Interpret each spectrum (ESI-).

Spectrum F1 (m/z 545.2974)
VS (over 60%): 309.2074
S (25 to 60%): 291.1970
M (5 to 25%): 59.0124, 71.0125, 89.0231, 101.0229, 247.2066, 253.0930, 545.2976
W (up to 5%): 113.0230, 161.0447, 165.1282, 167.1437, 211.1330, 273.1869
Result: Ion formula C27H45O11-; adduct and structure open. (p = 0.96). CE 27.5.
Peak assignments: 247.2066 C17H27O- | 253.0930 C9H17O8- | 291.1970 C18H27O3- | 309.2074 C18H29O4- | 545.2976 C27H45O11- (precursor)

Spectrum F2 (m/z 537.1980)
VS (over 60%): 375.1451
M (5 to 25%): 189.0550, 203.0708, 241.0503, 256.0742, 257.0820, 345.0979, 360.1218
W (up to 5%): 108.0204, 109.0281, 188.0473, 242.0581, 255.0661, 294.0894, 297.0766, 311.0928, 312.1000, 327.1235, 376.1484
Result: C26H33O12-; most likely C26H34O12 as [M-H]-. No structure assigned. Class: Lignan glycosides. (p = 1.00). CE 27.5.
Peak assignments: 189.0550 C11H9O3- | 203.0708 C12H11O3- | 241.0503 C14H9O4- | 257.0820 C15H13O4- | 297.0766 C17H13O5- | 311.0928 C18H15O5- | 345.0979 C18H17O7- (C8H16O5 lost) | 360.1218 C19H20O7-• | 375.1451 C20H23O7- (C6H10O5 lost)

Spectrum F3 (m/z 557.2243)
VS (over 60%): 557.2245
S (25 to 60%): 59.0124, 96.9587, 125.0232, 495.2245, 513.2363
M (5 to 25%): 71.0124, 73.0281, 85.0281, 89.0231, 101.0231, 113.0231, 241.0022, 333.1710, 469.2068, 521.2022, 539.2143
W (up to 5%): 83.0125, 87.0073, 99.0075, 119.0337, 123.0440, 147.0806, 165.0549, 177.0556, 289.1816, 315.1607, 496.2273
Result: Formula C26H29F3N8O3 ([M-H]-), rings plus double bonds: 15. No structure assigned. CE 27.5.
Peak assignments: 125.0232 C4H3N3O2-• | 177.0556 C10H9O3- | 495.2245 C25H26F3N8- (CH2O3 lost) | 513.2363 C25H28F3N8O- (CO2 lost) | 521.2022 C26H24F3N8O- (2 H2O lost) | 539.2143 C26H26F3N8O2- (H2O lost) | 557.2245 C26H28F3N8O3- (precursor)

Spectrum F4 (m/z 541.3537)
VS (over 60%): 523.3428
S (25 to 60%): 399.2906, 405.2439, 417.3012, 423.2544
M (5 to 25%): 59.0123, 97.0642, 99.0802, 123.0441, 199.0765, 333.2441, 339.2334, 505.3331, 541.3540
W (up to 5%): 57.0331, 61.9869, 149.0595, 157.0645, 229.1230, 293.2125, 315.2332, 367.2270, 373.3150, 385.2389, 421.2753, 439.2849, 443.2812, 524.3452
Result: C33H49O6-; most likely C33H50O6 as [M-H]-. No structure assigned. (p = 0.92). CE 27.5.
Peak assignments: 199.0765 C13H11O2- | 293.2125 C18H29O3- | 333.2441 C21H33O3- | 339.2334 C23H31O2- | 399.2906 C26H39O3- (C7H10O3 lost) | 417.3012 C26H41O4- (C7H8O2 lost) | 423.2544 C27H35O4- (C6H14O2 lost) | 443.2812 C27H39O5- (C6H10O lost) | 505.3331 C33H45O4- (2 H2O lost) | 523.3428 C33H47O5- (H2O lost) | 541.3540 C33H49O6- (precursor)

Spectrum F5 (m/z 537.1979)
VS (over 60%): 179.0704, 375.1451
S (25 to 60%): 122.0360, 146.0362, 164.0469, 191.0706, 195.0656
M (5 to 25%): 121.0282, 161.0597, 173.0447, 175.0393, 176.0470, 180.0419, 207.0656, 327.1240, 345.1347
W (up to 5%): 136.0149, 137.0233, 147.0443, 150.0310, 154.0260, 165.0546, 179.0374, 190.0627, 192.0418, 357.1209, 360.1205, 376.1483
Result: Putatively Olivil 4'-O-glucoside (C26H34O12, [M-H]-): COc1cc(C2OCC(O)(Cc3ccc(OC4OC(CO)C(O)C(O)C4O)c(OC)c3)C2CO)ccc1O The isomer olivil 4-O-glucopyranoside (COc1cc(CC2(O)COC(c3ccc(OC4OC(CO)C(O)C(O)C4O)c(OC)c3)C2CO)ccc1O) fits about as well. Compound class: Lignans, neolignans and related compounds / Lignan glycosides. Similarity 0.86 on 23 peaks. CE 27.5.
Peak assignments: 147.0443 C9H7O2- | 191.0706 C11H11O3- | 195.0656 C10H11O4- | 207.0656 C11H11O4- | 327.1240 C19H19O5- | 345.1347 C19H21O6- (C7H12O6 lost) | 375.1451 C20H23O7- (C6H10O5 lost)

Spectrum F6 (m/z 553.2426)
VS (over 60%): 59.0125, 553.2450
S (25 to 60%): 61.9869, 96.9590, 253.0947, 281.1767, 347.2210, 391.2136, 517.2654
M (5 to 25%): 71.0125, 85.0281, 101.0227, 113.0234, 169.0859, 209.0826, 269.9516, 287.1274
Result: No confident match or formula. CE 27.5.

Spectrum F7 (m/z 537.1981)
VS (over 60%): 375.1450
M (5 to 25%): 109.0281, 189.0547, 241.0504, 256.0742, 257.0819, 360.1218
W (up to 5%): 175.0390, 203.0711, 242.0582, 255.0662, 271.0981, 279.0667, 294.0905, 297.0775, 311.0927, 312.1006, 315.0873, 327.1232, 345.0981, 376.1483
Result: C26H33O12-; most likely C26H34O12 as [M-H]-. No structure assigned. (p = 1.00). CE 27.5.
Peak assignments: 241.0504 C14H9O4- | 257.0819 C15H13O4- | 327.1232 C19H19O5- | 345.0981 C18H17O7- (C8H16O5 lost) | 360.1218 C19H20O7-• | 375.1450 C20H23O7- (C6H10O5 lost)

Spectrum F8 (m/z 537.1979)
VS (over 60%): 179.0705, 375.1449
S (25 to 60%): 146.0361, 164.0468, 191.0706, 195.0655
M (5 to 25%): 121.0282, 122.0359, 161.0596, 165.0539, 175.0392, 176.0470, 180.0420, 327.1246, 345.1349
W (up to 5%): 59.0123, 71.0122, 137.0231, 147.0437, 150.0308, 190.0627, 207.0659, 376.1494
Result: C26H34O12, seen as [M-H]-. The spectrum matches Olivil 4'-O-glucoside, COc1cc(C2OCC(O)(Cc3ccc(OC4OC(CO)C(O)C(O)C4O)c(OC)c3)C2CO)ccc1O (MSI level 2). Ambiguous: olivil 4-O-glucopyranoside (COc1cc(CC2(O)COC(c3ccc(OC4OC(CO)C(O)C(O)C4O)c(OC)c3)C2CO)ccc1O) fits too. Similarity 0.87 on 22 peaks. CE 27.5.
Peak assignments: 191.0706 C11H11O3- | 195.0655 C10H11O4- | 207.0659 C11H11O4- | 327.1246 C19H19O5- | 345.1349 C19H21O6- (C7H12O6 lost) | 375.1449 C20H23O7- (C6H10O5 lost)

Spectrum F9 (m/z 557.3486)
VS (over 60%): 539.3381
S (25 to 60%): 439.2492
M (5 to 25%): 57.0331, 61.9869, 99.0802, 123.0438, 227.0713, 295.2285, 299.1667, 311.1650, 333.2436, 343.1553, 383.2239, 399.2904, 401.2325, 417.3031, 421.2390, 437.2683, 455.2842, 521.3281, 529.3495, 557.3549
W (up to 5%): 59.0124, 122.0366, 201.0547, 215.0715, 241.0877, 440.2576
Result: Ion formula C33H49O7-; adduct and structure open. (p = 1.00). CE 27.5.
Peak assignments: 215.0715 C13H11O3- | 227.0713 C14H11O3- | 241.0877 C15H13O3- | 295.2285 C18H31O3- | 311.1650 C20H23O3- | 333.2436 C21H33O3- | 343.1553 C20H23O5- | 383.2239 C24H31O4- (C9H18O3 lost) | 399.2904 C26H39O3- (C7H10O4 lost) | 439.2492 C27H35O5- (C6H14O2 lost) | 521.3281 C33H45O5- (2 H2O lost) | 539.3381 C33H47O6- (H2O lost) | 557.3549 C33H49O7- (precursor)

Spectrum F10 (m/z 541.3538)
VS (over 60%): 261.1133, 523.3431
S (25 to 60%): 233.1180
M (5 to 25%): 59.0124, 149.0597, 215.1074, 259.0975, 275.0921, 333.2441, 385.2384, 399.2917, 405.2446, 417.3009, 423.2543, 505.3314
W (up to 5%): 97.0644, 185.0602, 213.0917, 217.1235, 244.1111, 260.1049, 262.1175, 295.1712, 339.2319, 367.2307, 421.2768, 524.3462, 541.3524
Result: C33H49O6-; most likely C33H50O6 as [M-H]-. No structure assigned. (p = 0.97). CE 27.5.
Peak assignments: 215.1074 C14H15O2- | 217.1235 C14H17O2- | 233.1180 C14H17O3- | 259.0975 C15H15O4- | 261.1133 C15H17O4- | 275.0921 C15H15O5- | 333.2441 C21H33O3- | 385.2384 C24H33O4- (C9H16O2 lost) | 399.2917 C26H39O3- (C7H10O3 lost) | 417.3009 C26H41O4- (C7H8O2 lost) | 423.2543 C27H35O4- (C6H14O2 lost) | 505.3314 C33H45O4- (2 H2O lost) | 523.3431 C33H47O5- (H2O lost) | 541.3524 C33H49O6- (precursor)

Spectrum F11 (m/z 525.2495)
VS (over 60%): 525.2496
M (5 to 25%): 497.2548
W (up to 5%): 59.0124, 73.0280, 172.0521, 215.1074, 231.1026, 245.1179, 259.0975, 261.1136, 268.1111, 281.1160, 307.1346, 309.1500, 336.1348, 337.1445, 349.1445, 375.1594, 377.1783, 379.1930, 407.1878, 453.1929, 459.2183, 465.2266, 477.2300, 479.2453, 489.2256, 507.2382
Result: Ion formula C30H37O8-; adduct and structure open. (p = 0.98). CE 27.5.
Peak assignments: 215.1074 C14H15O2- | 231.1026 C14H15O3- | 245.1179 C15H17O3- | 259.0975 C15H15O4- | 261.1136 C15H17O4- | 307.1346 C20H19O3- | 309.1500 C20H21O3- | 337.1445 C21H21O4- (C9H16O4 lost) | 349.1445 C22H21O4- (C8H16O4 lost) | 375.1594 C24H23O4- (C6H14O4 lost) | 379.1930 C24H27O4- (C6H10O4 lost) | 407.1878 C25H27O5- (C5H10O3 lost) | 453.1929 C26H29O7- (C4H8O lost) | 459.2183 C29H31O5- (CH6O3 lost) | 477.2300 C29H33O6- (CH4O2 lost) | 479.2453 C29H35O6- (CH2O2 lost) | 497.2548 C29H37O7- (CO lost) | 507.2382 C30H35O7- (H2O lost) | 525.2496 C30H37O8- (precursor)

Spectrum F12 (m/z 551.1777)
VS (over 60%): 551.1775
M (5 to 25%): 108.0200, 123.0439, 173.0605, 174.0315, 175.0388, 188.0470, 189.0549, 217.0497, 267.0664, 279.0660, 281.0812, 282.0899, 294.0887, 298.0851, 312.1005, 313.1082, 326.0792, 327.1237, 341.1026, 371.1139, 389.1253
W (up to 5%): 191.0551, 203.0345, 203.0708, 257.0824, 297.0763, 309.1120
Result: C26H31O13-; most likely C26H32O13 as [M-H]-. No structure assigned. Class: Lignan glycosides. (p = 0.97). CE 27.5.
Peak assignments: 173.0605 C11H9O2- | 174.0315 C10H6O3-• | 203.0345 C11H7O4- | 203.0708 C12H11O3- | 257.0824 C15H13O4- | 267.0664 C16H11O4- | 279.0660 C17H11O4- | 282.0899 C17H14O4-• | 297.0763 C17H13O5- | 298.0851 C17H14O5-• | 312.1005 C18H16O5-• | 313.1082 C18H17O5- | 326.0792 C18H14O6-• | 327.1237 C19H19O5- | 341.1026 C19H17O6- | 371.1139 C20H19O7- (C6H12O6 lost) | 389.1253 C20H21O8- (C6H10O5 lost) | 551.1775 C26H31O13- (precursor)

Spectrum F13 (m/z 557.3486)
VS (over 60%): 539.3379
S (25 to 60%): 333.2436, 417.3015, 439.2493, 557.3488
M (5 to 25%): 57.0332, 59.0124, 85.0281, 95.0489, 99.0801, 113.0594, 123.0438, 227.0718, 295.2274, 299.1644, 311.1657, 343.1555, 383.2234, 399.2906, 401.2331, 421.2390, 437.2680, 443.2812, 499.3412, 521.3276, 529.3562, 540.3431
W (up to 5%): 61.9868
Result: C33H49O7-; most likely C33H50O7 as [M-H]-. No structure assigned. (p = 0.97). CE 27.5.
Peak assignments: 227.0718 C14H11O3- | 295.2274 C18H31O3- | 311.1657 C20H23O3- | 333.2436 C21H33O3- | 343.1555 C20H23O5- | 383.2234 C24H31O4- (C9H18O3 lost) | 399.2906 C26H39O3- (C7H10O4 lost) | 401.2331 C24H33O5- (C9H16O2 lost) | 417.3015 C26H41O4- (C7H8O3 lost) | 439.2493 C27H35O5- (C6H14O2 lost) | 443.2812 C27H39O5- (C6H10O2 lost) | 521.3276 C33H45O5- (2 H2O lost) | 539.3379 C33H47O6- (H2O lost) | 557.3488 C33H49O7- (precursor)

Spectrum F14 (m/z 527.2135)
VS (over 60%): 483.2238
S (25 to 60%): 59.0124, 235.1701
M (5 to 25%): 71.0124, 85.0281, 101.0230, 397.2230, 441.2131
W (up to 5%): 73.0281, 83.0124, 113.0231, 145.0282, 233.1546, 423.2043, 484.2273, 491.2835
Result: C25H35O12-; most likely C25H36O12 as [M-H]-. No structure assigned. (p = 0.94). CE 27.5.
Peak assignments: 233.1546 C15H21O2- | 235.1701 C15H23O2- | 397.2230 C21H33O7- (C4H2O5 lost) | 441.2131 C22H33O9- (C3H2O3 lost) | 483.2238 C24H35O10- (CO2 lost)

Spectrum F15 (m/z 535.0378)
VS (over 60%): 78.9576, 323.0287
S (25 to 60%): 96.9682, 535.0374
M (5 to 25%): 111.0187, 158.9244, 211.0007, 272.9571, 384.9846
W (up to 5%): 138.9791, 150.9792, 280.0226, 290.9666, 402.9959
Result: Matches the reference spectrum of UDP-xylose. Formula C14H22N2O16P2, ion [M-H]-, structure O=c1ccn(C2OC(COP(=O)(O)OP(=O)(O)OC3OCC(O)C(O)C3O)C(O)C2O)c(=O)[nH]1. Regioisomers cannot be ruled out by MS2. CE 27.5.
Peak assignments: 272.9571 C5H7O9P2- | 280.0226 C8H11NO8P- | 290.9666 C7H4N2O9P- | 323.0287 C9H12N2O9P- | 384.9846 C9H11N2O11P2- (C5H10O5 lost) | 535.0374 C14H21N2O16P2- (precursor)

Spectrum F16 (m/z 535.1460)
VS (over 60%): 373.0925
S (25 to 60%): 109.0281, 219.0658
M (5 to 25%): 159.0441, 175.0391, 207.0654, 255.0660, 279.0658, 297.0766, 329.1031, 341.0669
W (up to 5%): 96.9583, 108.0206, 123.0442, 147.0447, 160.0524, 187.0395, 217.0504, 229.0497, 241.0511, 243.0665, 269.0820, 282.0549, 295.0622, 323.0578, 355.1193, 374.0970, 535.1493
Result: C25H27O13-; most likely C25H28O13 as [M-H]-. No structure assigned. (p = 0.99). CE 27.5.
Peak assignments: 219.0658 C12H11O4- | 243.0665 C14H11O4- | 255.0660 C15H11O4- | 269.0820 C16H13O4- | 279.0658 C17H11O4- | 297.0766 C17H13O5- | 329.1031 C18H17O6- | 341.0669 C18H13O7- (C7H14O6 lost) | 373.0925 C19H17O8- (C6H10O5 lost) | 535.1493 C25H27O13- (precursor)

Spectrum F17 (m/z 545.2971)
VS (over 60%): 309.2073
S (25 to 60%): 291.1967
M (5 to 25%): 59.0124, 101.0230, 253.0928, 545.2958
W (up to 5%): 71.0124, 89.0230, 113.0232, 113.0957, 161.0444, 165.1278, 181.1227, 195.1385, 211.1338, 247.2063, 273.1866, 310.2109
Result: C27H45O11-; most likely C27H46O11 as [M-H]-. No structure assigned. (p = 0.95). CE 27.5.
Peak assignments: 253.0928 C9H17O8- | 291.1967 C18H27O3- | 309.2073 C18H29O4- | 545.2958 C27H45O11- (precursor)

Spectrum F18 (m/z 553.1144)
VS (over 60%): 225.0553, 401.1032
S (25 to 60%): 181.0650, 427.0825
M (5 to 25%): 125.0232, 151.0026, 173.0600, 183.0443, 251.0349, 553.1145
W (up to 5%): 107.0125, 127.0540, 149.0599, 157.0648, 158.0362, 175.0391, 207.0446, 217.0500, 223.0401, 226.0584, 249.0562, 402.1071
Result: C31H21O10-; most likely C31H22O10 as [M-H]-. No structure assigned. (p = 0.99). CE 27.5.
Peak assignments: 225.0553 C14H9O3- | 401.1032 C24H17O6- (C7H4O4 lost) | 427.0825 C25H15O7- (C6H6O3 lost) | 553.1145 C31H21O10- (precursor)
Possible structures for C31H22O10 [M-H]- (probability): 2,3-Dihydropodocarpusflavone A, COc1ccc(-c2cc(=O)c3c(O)cc(O)c(-c4cc(C5CC(=O)c6c(O)cc(O)cc6O5)ccc4O)c3o2)cc1: 21% | none of these: 79%

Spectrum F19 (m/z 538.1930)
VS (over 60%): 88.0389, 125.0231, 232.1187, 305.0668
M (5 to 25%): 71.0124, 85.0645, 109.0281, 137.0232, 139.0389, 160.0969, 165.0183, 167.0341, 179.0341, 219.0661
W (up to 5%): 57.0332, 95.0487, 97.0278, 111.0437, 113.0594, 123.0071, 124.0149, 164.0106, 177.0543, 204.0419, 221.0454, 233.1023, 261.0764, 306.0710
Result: No annotation. CE 27.5.

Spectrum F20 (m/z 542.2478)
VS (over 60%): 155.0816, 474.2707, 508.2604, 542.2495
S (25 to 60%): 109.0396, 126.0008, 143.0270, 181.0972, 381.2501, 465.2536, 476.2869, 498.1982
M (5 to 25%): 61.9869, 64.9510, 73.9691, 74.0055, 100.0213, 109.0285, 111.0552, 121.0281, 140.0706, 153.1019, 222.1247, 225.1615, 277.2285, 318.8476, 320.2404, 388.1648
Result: Ion formula C24H40N5O5S2-; adduct and structure open. Class: Carboxylic acids and derivatives. (p = 0.96). CE 27.5.
Peak assignments: 109.0285 C4H3N3O-• | 153.1019 C6H11N5-• | 155.0816 C5H9N5O-• | 181.0972 C7H11N5O-• | 222.1247 C11H16N3O2- | 225.1615 C12H21N2O2- | 277.2285 C17H29N2O- | 381.2501 C19H33N4O4- (C5H7NOS2 lost) | 388.1648 C21H28N2OS2-• | 465.2536 C23H37N4O4S- (CH3NOS lost) | 476.2869 C24H38N5O5- (H2S2 lost) | 498.1982 C22H34N4O5S2-• | 508.2604 C24H38N5O5S- (H2S lost) | 542.2495 C24H40N5O5S2- (precursor)

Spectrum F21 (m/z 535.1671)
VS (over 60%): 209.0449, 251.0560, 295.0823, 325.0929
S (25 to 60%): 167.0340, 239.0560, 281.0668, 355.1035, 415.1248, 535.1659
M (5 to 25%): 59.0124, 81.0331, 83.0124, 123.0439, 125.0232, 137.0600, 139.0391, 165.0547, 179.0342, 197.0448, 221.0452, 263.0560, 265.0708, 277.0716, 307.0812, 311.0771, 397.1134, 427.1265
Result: C22H31O15-; most likely C22H32O15 as [M-H]-. No structure assigned. (p = 0.99). CE 27.5.
Peak assignments: 137.0600 C8H9O2- | 179.0342 C9H7O4- | 197.0448 C9H9O5- | 209.0449 C10H9O5- | 221.0452 C11H9O5- | 239.0560 C11H11O6- | 251.0560 C12H11O6- | 263.0560 C13H11O6- | 277.0716 C14H13O6- | 281.0668 C13H13O7- | 295.0823 C14H15O7- | 311.0771 C14H15O8- | 325.0929 C15H17O8- | 355.1035 C16H19O9- (C6H12O6 lost) | 397.1134 C18H21O10- (C4H10O5 lost) | 415.1248 C18H23O11- (C4H8O4 lost) | 427.1265 C19H23O11- (C3H8O4 lost) | 535.1659 C22H31O15- (precursor)

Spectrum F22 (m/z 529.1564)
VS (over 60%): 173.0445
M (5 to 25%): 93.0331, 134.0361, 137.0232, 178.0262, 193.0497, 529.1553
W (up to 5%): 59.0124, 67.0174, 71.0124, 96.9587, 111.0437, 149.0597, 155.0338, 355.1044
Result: Not annotated. CE 27.5.

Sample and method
Species named by the depositors: Ginkgo biloba
Instrument: Q Exactive
Title: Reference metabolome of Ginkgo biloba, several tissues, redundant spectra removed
